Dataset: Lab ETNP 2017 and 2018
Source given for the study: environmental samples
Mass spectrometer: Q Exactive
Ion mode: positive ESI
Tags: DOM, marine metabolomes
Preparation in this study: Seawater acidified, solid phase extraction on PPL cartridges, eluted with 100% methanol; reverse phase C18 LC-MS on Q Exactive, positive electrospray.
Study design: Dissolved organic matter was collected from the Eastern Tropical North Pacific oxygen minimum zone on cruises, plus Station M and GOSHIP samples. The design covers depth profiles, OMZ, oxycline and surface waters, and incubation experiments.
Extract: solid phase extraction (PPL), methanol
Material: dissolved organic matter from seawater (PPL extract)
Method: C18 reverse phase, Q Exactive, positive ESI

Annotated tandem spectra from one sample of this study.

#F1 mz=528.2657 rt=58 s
75.045, 4 C3H7O2+ | 81.034, 8 C5H5O+ | 83.049, 7 C5H7O+ | 84.045, 5 C4H6NO+ | 85.029, 15 C4H5O2+ | 87.044, 5 C4H7O2+ | 97.029, 9 C5H5O2+ | 98.060, 11 C5H8NO+ | 99.044, 84 C5H7O2+ | 101.060, 4 C5H9O2+ | 111.044, 16 C6H7O2+ | 112.076, 4 | 113.060, 9 C6H9O2+ | 118.086, 16 C5H12NO2+ | 124.076, 3 | 127.039, 6 C6H7O3+ | 129.055, 6 C6H9O3+ | 138.055, 5 C7H8NO2+ | 141.055, 5 C7H9O3+ | 142.086, 6 C7H12NO2+ | 143.070, 3 | 152.071, 4 | 154.050, 4 | 159.066, 15 C7H11O4+ | 160.097, 9 C7H14NO3+ | 168.066, 4 | 173.081, 6 C8H13O4+ | 174.113, 14 C8H16NO3+ | 188.092, 5 C8H14NO4+ | 192.123, 100 C8H18NO4+ | 320.172, 5 | 338.181, 11 C14H28NO8+ | 395.737, 3 | 401.421, 3 | 457.206, 4 | 528.270, 31 C22H42NO13+ (precursor)
Call: Likely formula C22H41NO13 ([M+H]+, ion C22H42NO13+). Class: Organooxygen compounds.

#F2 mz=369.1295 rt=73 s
98.060, 9 C5H8NO+ | 116.071, 16 C5H10NO2+ | 122.072, 8 | 136.076, 8 C8H10NO+ | 140.071, 8 C7H10NO2+ | 173.060, 9 C11H9O2+ | 203.107, 7 C13H15O2+ | 206.081, 8 C11H12NO3+ | 230.103, 31 C10H16NO5+ | 244.097, 11 C14H14NO3+ | 251.103, 8 C12H15N2O4+ | 262.072, 9 C13H12NO5+ | 262.106, 8 | 277.116, 8 | 278.104, 10 | 280.117, 8 | 287.057, 8 | 287.097, 10 | 288.087, 10 C15H14NO5+ (CH7NO3 lost) | 305.071, 16 | 305.112, 24 | 306.098, 11 C15H16NO6+ (CH5NO2 lost) | 307.130, 20 C15H19N2O5+ (CH2O3 lost) | 309.110, 12 | 323.084, 13 | 323.124, 29 C15H19N2O6+ (CH2O2 lost) | 325.139, 10 | 327.119, 8 C14H19N2O7+ (C2H2O lost) | 333.070, 8 | 333.107, 39 | 334.095, 17 | 351.081, 17 | 351.120, 100 C16H19N2O7+ (H2O lost) | 351.158, 12 | 352.108, 21 | 369.127, 64 C16H21N2O8+ (precursor)
Call: Composition C16H21N2O8+; not identified further. This ion alone may not settle the call.

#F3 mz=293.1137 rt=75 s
83.049, 2 C5H7O+ | 85.029, 2 C4H5O2+ | 95.050, 2 C6H7O+ | 110.061, 2 C6H8NO+ | 111.044, 2 C6H7O2+ | 125.060, 1 C7H9O2+ | 136.076, 1 C8H10NO+ | 152.071, 1 C8H10NO2+ | 159.081, 2 C11H11O+ | 162.092, 2 C10H12NO+ | 176.108, 3 C11H14NO+ | 188.108, 1 C12H14NO+ | 190.086, 1 C11H12NO2+ | 191.083, 1 | 203.119, 3 C12H15N2O+ (C2H2O4 lost) | 215.083, 1 C12H11N2O2+ (C2H6O3 lost) | 219.115, 2 | 229.098, 2 C13H13N2O2+ (CH2O2 + H2O lost) | 230.082, 2 C13H12NO3+ (CH5NO2 lost) | 231.113, 9 C13H15N2O2+ (CH2O3 lost) | 234.114, 1 C13H16NO3+ (CHNO2 lost) | 235.073, 1 | 247.108, 5 C13H15N2O3+ (CH2O2 lost) | 247.144, 6 | 249.124, 25 C13H17N2O3+ (CO2 lost) | 249.153, 1 | 249.161, 2 | 257.092, 3 C14H13N2O3+ (2 H2O lost) | 265.085, 1 | 265.117, 1 | 275.069, 2 | 275.104, 13 | 275.139, 4 | 275.170, 2 | 276.089, 1 | 293.115, 100 C14H17N2O5+ (precursor)
Call: Composition C14H17N2O5+; not identified further.

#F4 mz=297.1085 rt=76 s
81.045, 8 C4H5N2+ | 84.081, 4 C5H10N+ | 110.061, 5 C6H8NO+ | 122.060, 4 C7H8NO+ | 122.072, 18 | 163.075, 5 C10H11O2+ | 165.103, 5 C9H13N2O+ | 179.118, 5 C10H15N2O+ | 190.087, 8 C11H12NO2+ | 192.066, 4 C10H10NO3+ | 193.098, 5 C10H13N2O2+ | 205.098, 7 C11H13N2O2+ (C2H4O4 lost) | 206.080, 4 C11H12NO3+ (C2H5NO3 lost) | 207.114, 10 | 208.097, 5 C11H14NO3+ (C2H3NO3 lost) | 223.108, 6 C11H15N2O3+ (C2H2O3 lost) | 225.136, 26 | 226.120, 7 | 233.092, 7 C12H13N2O3+ (CH2O2 + H2O lost) | 233.129, 4 | 234.077, 5 C12H12NO4+ (CH5NO2 lost) | 235.108, 10 C12H15N2O3+ (CH2O3 lost) | 235.146, 5 | 236.092, 6 C12H14NO4+ (CH3NO2 lost) | 237.089, 5 | 250.941, 5 | 251.104, 21 C12H15N2O4+ (CH2O2 lost) | 251.140, 4 | 252.135, 4 | 253.118, 5 C12H17N2O4+ (CO2 lost) | 261.088, 28 C13H13N2O4+ (2 H2O lost) | 261.124, 21 | 279.098, 61 C13H15N2O5+ (H2O lost) | 279.135, 40 | 280.083, 8 | 297.109, 100 C13H17N2O6+ (precursor)
Call: Composition C13H17N2O6+; not identified further.

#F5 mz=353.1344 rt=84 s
105.070, 3 C8H9+ | 111.044, 4 C6H7O2+ | 124.076, 4 C7H10NO+ | 147.081, 4 C10H11O+ | 152.071, 4 C8H10NO2+ | 157.102, 4 C12H13+ | 159.081, 4 C11H11O+ | 168.066, 5 C8H10NO3+ | 201.091, 4 C13H13O2+ | 234.075, 4 | 246.112, 5 C14H16NO3+ | 261.086, 4 | 261.125, 4 | 263.104, 5 C13H15N2O4+ (C3H6O3 lost) | 264.085, 4 | 276.090, 3 | 289.080, 5 | 289.118, 11 C15H17N2O4+ (CH2O2 + H2O lost) | 290.102, 6 C15H16NO5+ (CH5NO2 lost) | 291.098, 6 C14H15N2O5+ (C2H6O2 lost) | 291.135, 4 C15H19N2O4+ (CH2O3 lost) | 293.115, 6 | 307.091, 11 | 307.129, 10 C15H19N2O5+ (CH2O2 lost) | 309.108, 4 C14H17N2O6+ (C2H4O lost) | 309.141, 4 | 311.123, 4 | 317.079, 4 | 317.113, 15 C16H17N2O5+ (2 H2O lost) | 318.097, 6 C16H16NO6+ (H2O + NH3 lost) | 335.087, 18 | 335.125, 49 C16H19N2O6+ (H2O lost) | 335.159, 6 | 336.072, 3 | 336.111, 6 | 353.136, 100 C16H21N2O7+ (precursor)
Call: Composition C16H21N2O7+; not identified further.

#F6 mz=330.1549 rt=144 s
84.045, 21 C4H6NO+ | 91.054, 12 C7H7+ | 93.070, 24 C7H9+ | 95.049, 7 C6H7O+ | 95.086, 11 C7H11+ | 102.055, 22 C4H8NO2+ | 107.085, 11 C8H11+ | 119.086, 50 C9H11+ | 121.101, 8 C9H13+ | 123.080, 8 C8H11O+ | 130.050, 44 C5H8NO3+ | 137.096, 8 C9H13O+ | 147.081, 31 C10H11O+ | 148.061, 100 C5H10NO4+ | 152.071, 12 C8H10NO2+ | 161.096, 9 C11H13O+ | 165.091, 11 C10H13O2+ | 192.102, 9 C11H14NO2+ | 200.092, 14 C9H14NO4+ | 202.123, 26 C13H16NO+ | 203.107, 9 C13H15O2+ | 220.133, 20 C13H18NO2+ | 230.118, 11 C14H16NO2+ | 248.129, 55 C14H18NO3+ (CH6O4 lost) | 249.076, 9 C13H13O5+ (C2H11NO2 lost) | 266.104, 11 | 266.139, 52 C14H20NO4+ (CH2O2 + H2O lost) | 267.085, 9 | 276.124, 15 C15H18NO4+ (3 H2O lost) | 294.099, 10 | 294.134, 39 C15H20NO5+ (2 H2O lost) | 295.083, 11 | 295.118, 7 C15H19O6+ (H2O + NH3 lost) | 312.108, 14 | 312.145, 64 C15H22NO6+ (H2O lost) | 313.089, 8
Call: Composition C15H24NO7+; not identified further.

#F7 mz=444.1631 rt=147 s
84.045, 13 C4H6NO+ | 119.049, 4 | 123.044, 4 C7H7O2+ | 136.076, 18 C8H10NO+ | 147.044, 5 C9H7O2+ | 152.057, 85 C5H6N5O+ | 165.055, 19 C9H9O3+ | 182.082, 10 C9H12NO3+ | 190.072, 5 C8H8N5O+ | 201.104, 6 | 202.086, 49 C12H12NO2+ | 218.068, 25 C9H8N5O2+ | 236.078, 7 C9H10N5O3+ | 246.063, 16 C10H8N5O3+ | 247.109, 10 C13H15N2O3+ | 248.092, 16 C13H14NO4+ | 263.089, 100 C10H11N6O3+ | 275.103, 4 | 345.097, 3 | 363.108, 4 | 381.120, 4 | 391.101, 7 | 409.113, 5 | 426.153, 27 C19H20N7O5+ (H2O lost) | 427.126, 4 | 444.164, 10 C19H22N7O6+ (precursor)
Call: Likely formula C19H21N7O6 ([M+H]+, ion C19H22N7O6+). Class: Carboxylic acids and derivatives.

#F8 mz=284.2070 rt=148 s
89.060, 67 C4H9O2+ | 133.086, 64 | 151.097, 6 C6H15O4+ | 176.108, 3 | 177.113, 11 | 178.087, 3 | 192.103, 4 | 195.124, 5 | 206.082, 4 | 220.061, 4 | 220.097, 9 | 222.113, 4 | 238.072, 4 | 238.106, 9 | 239.149, 100 C10H23O6+ (C2H7N lost) | 248.092, 9 | 266.067, 5 | 266.103, 19 | 266.141, 9 | 266.176, 6 | 267.134, 5
Call: Likely formula C12H26O6 ([M+NH4]+, ion C12H30NO6+). Class: Organooxygen compounds.
Structure candidates for C12H26O6 [M+NH4]+, most likely first: 3,6,9,12,15-Pentaoxaheptadecan-1-ol, CCOCCOCCOCCOCCOCCO: 41%; not listed: 59%

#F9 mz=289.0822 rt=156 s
88.076, 3 | 137.107, 3 | 155.118, 21 | 184.076, 11 C12H10NO+ | 227.082, 18 C13H11N2O2+ (CH2O3 lost) | 243.112, 3 | 271.072, 99 C14H11N2O4+ (H2O lost) | 271.104, 4 | 289.083, 100 C14H13N2O5+ (precursor)
Call: Best ion formula, uncertain: C14H13N2O5+. May be an in-source fragment.

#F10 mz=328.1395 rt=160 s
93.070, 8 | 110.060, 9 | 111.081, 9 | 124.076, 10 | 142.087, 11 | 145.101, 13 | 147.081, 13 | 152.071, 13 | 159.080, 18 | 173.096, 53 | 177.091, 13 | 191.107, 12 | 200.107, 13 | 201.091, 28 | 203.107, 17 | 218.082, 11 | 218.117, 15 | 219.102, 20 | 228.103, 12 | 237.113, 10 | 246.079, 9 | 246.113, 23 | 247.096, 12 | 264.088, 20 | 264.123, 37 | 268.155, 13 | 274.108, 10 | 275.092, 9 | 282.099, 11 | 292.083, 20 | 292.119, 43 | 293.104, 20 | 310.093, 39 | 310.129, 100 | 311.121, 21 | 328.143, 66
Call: No confident match or formula.

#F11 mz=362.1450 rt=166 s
86.060, 13 C4H8NO+ | 87.044, 16 C4H7O2+ | 95.049, 6 C6H7O+ | 96.045, 14 C5H6NO+ | 98.060, 5 C5H8NO+ | 110.060, 26 C6H8NO+ | 111.044, 7 C6H7O2+ | 112.076, 16 C6H10NO+ | 126.055, 5 C6H8NO2+ | 138.055, 55 C7H8NO2+ | 139.039, 21 C7H7O3+ | 156.066, 100 C7H10NO3+ | 174.076, 74 C7H12NO4+ | 180.102, 9 C10H14NO2+ | 191.107, 6 C12H15O2+ | 198.076, 6 C9H12NO4+ | 216.087, 88 C9H14NO5+ | 217.087, 5 C13H13O3+ | 224.092, 24 C11H14NO4+ | 234.098, 11 C9H16NO6+ | 235.096, 6 C13H15O4+ | 242.103, 39 C11H16NO5+ | 260.113, 14 C11H18NO6+ | 263.092, 13 C14H15O5+ (CH9NO4 lost) | 276.108, 11 C11H18NO7+ (C4H6O2 lost) | 281.102, 15 C14H17O6+ (CH7NO3 lost) | 284.113, 12 C13H18NO6+ (C2H6O3 lost) | 291.087, 10 C15H15O6+ (H9NO3 lost) | 299.112, 10 C14H19O7+ (CH5NO2 lost) | 302.124, 41 C13H20NO7+ (C2H4O2 lost) | 309.097, 19 C15H17O7+ (2 H2O + NH3 lost) | 320.135, 17 C13H22NO8+ (C2H2O lost) | 327.108, 22 C15H19O8+ (H2O + NH3 lost) | 344.117, 10 | 344.163, 10 | 345.111, 8
Call: Composition C15H24NO9+; not identified further.

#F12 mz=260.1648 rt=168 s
84.081, 1 C5H10N+ | 96.081, 11 C6H10N+ | 102.055, 2 C4H8NO2+ | 105.070, 1 C8H9+ | 113.060, 1 C6H9O2+ | 131.085, 1 C10H11+ | 140.071, 1 C7H10NO2+ | 149.096, 2 C10H13O+ | 177.091, 1 C11H13O2+ (C5H9N lost) | 179.071, 1 | 182.081, 1 | 187.086, 1 | 192.143, 1 | 196.096, 1 | 197.081, 1 | 207.102, 1 | 214.053, 1 | 214.123, 1 C14H16NO+ (C2H6O lost) | 214.159, 1 C15H20N+ (CH2O2 lost) | 225.076, 1 | 228.066, 1 | 232.061, 1 | 242.119, 1 | 242.154, 2 C16H20NO+ (H2O lost) | 242.176, 1 | 260.165, 100 C16H22NO2+ (precursor)
Call: Composition C16H22NO2+; not identified further.

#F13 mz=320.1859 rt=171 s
96.081, 2 C6H10N+ | 136.076, 1 | 190.123, 1 | 193.086, 2 | 202.123, 6 C13H16NO+ | 202.159, 3 C14H20N+ | 216.103, 1 | 221.081, 2 | 230.118, 2 C14H16NO2+ (C4H10O2 lost) | 230.154, 46 C15H20NO+ (C3H6O3 lost) | 239.092, 3 | 240.139, 4 C16H18NO+ (C2H8O3 lost) | 246.149, 6 C15H20NO2+ (C3H6O2 lost) | 248.129, 2 | 256.135, 3 | 257.100, 2 | 258.149, 19 C16H20NO2+ (C2H6O2 lost) | 267.087, 3 | 274.109, 1 | 275.140, 1 | 276.160, 7 C16H22NO3+ (C2H4O lost) | 285.096, 2 | 302.108, 3 | 302.142, 5 | 302.177, 4 | 303.135, 2 | 320.187, 100 C18H26NO4+ (precursor)
Call: Composition C18H26NO4+; not identified further.

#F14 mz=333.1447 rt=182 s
95.049, 3 C6H7O+ | 97.065, 3 C6H9O+ | 99.044, 2 C5H7O2+ | 109.065, 3 C7H9O+ | 119.086, 3 C9H11+ | 121.065, 3 C8H9O+ | 135.081, 2 C9H11O+ | 147.081, 3 C10H11O+ | 157.102, 3 C12H13+ | 163.075, 2 C10H11O2+ | 165.091, 3 C10H13O2+ | 171.117, 3 C13H15+ | 173.097, 3 C12H13O+ | 185.096, 3 C13H13O+ | 199.112, 3 C14H15O+ | 213.091, 2 C14H13O2+ | 215.107, 3 C14H15O2+ | 227.108, 3 C15H15O2+ | 241.098, 4 C14H13N2O2+ (C3H8O3 lost) | 241.123, 3 C16H17O2+ (CH4N2O3 lost) | 242.104, 5 | 255.111, 2 | 269.120, 4 | 270.107, 3 | 271.144, 3 C16H19N2O2+ (CH2O3 lost) | 273.123, 7 C15H17N2O3+ (C2H4O2 lost) | 287.098, 2 | 287.133, 5 | 289.155, 4 C16H21N2O3+ (CO2 lost) | 297.121, 2 | 298.101, 3 | 301.118, 54 C16H17N2O4+ (CH4O lost) | 315.096, 10 | 315.133, 14 C17H19N2O4+ (H2O lost) | 315.169, 4 | 333.145, 100 C17H21N2O5+ (precursor)
Call: Best ion formula, uncertain: C17H21N2O5+.

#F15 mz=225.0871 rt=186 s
121.076, 1 C7H9N2+ | 133.076, 3 C8H9N2+ (C2H4O4 lost) | 134.084, 1 | 135.092, 1 C8H11N2+ (C2H2O4 lost) | 145.076, 1 C9H9N2+ (CH4O4 lost) | 147.055, 2 C8H7N2O+ (C2H6O3 lost) | 161.071, 19 C9H9N2O+ (CH2O2 + H2O lost) | 161.096, 1 | 163.033, 1 | 163.087, 1 | 165.091, 1 | 179.082, 17 C9H11N2O2+ (CH2O2 lost) | 180.089, 6 C9H12N2O2+• | 181.076, 8 | 181.097, 1 C9H13N2O2+ (CO2 lost) | 189.066, 3 C10H9N2O2+ (2 H2O lost) | 207.077, 20 C10H11N2O3+ (H2O lost) | 207.114, 2 | 225.087, 100 C10H13N2O4+ (precursor)
Call: Likely formula C10H12N2O4 ([M+H]+, ion C10H13N2O4+).
Structure candidates for C10H12N2O4 [M+H]+, most likely first: 3-[5-(2-carboxyethyl)pyrazin-2-yl]propanoic acid, O=C(O)CCc1cnc(CCC(=O)O)cn1: 23%; not listed: 77%

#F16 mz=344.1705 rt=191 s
95.049, 8 C6H7O+ | 119.086, 7 C9H11+ | 159.081, 7 C11H11O+ | 161.096, 7 C11H13O+ | 166.086, 8 C9H12NO2+ | 173.096, 9 C12H13O+ | 174.128, 8 C12H16N+ | 175.112, 12 C12H15O+ | 189.091, 7 C12H13O2+ | 191.106, 8 C12H15O2+ | 202.123, 39 C13H16NO+ | 203.106, 10 C13H15O2+ | 206.118, 10 C12H16NO2+ | 214.108, 19 C10H16NO4+ | 217.087, 9 C13H13O3+ | 220.134, 15 C13H18NO2+ | 230.118, 11 C14H16NO2+ | 235.097, 8 C13H15O4+ | 246.132, 17 | 248.128, 21 C14H18NO3+ (C2H8O4 lost) | 262.144, 28 C15H20NO3+ (CH6O4 lost) | 263.092, 16 C14H15O5+ (C2H11NO2 lost) | 263.128, 8 C15H19O4+ (CH7NO3 lost) | 266.139, 22 C14H20NO4+ (C2H6O3 lost) | 276.122, 8 | 280.154, 50 C15H22NO4+ (CH2O2 + H2O lost) | 281.103, 20 C14H17O6+ (C2H9NO lost) | 291.087, 11 | 291.123, 14 C16H19O5+ (2 H2O + NH3 lost) | 308.114, 9 | 308.150, 24 C16H22NO5+ (2 H2O lost) | 309.097, 29 | 309.134, 13 C16H21O6+ (H2O + NH3 lost) | 326.124, 12 | 326.160, 100 C16H24NO6+ (H2O lost) | 327.108, 17
Call: Composition C16H26NO7+; not identified further.

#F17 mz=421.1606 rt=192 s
81.070, 9 C6H9+ | 83.049, 7 C5H7O+ | 93.070, 6 C7H9+ | 95.049, 6 C6H7O+ | 109.029, 8 C6H5O2+ | 109.065, 10 C7H9O+ | 111.044, 18 C6H7O2+ | 121.065, 6 C8H9O+ | 125.060, 7 C7H9O2+ | 127.075, 7 C7H11O2+ | 137.060, 29 C8H9O2+ | 149.060, 6 C9H9O2+ | 155.070, 40 C8H11O3+ | 177.055, 6 C10H9O3+ | 195.064, 10 C10H11O4+ | 213.076, 6 C10H13O5+ | 225.092, 5 C15H13O2+ | 251.106, 6 C17H15O2+ | 273.122, 7 | 287.103, 10 C15H15N2O4+ | 297.086, 6 | 317.114, 6 C16H17N2O5+ | 329.113, 33 C17H17N2O5+ (C3H8O3 lost) | 331.121, 6 | 339.127, 7 | 343.126, 6 | 357.102, 7 | 357.138, 6 | 361.140, 11 C18H21N2O6+ (C2H4O2 lost) | 375.153, 7 | 385.131, 8 | 389.135, 97 C19H21N2O7+ (CH4O lost) | 403.108, 10 | 403.152, 28 | 404.142, 5 | 421.161, 100 C20H25N2O8+ (precursor)
Call: Formula only (level 4): C20H24N2O8, [M+H]+.

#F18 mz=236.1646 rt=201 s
86.060, 1 C4H8NO+ | 105.034, 8 C7H5O+ | 146.060, 1 | 148.112, 1 C10H14N+ (C4H8O2 lost) | 159.117, 1 C12H15+ (C2H7NO2 lost) | 162.090, 1 | 162.128, 1 C11H16N+ (C3H6O2 lost) | 163.136, 5 C11H17N+• | 167.058, 1 | 176.071, 1 | 176.107, 2 C11H14NO+ (C3H8O lost) | 176.143, 1 C12H18N+ (C2H4O2 lost) | 177.151, 1 C12H19N+• | 190.050, 1 | 190.086, 1 | 190.122, 1 C12H16NO+ (C2H6O lost) | 190.159, 1 C13H20N+ (CH2O2 lost) | 191.082, 2 | 194.117, 1 C11H16NO2+ (C3H6 lost) | 208.097, 1 | 218.082, 1 | 218.117, 3 | 218.154, 2 C14H20NO+ (H2O lost) | 221.141, 1 | 236.165, 100 C14H22NO2+ (precursor)
Call: Composition C14H22NO2+; not identified further.
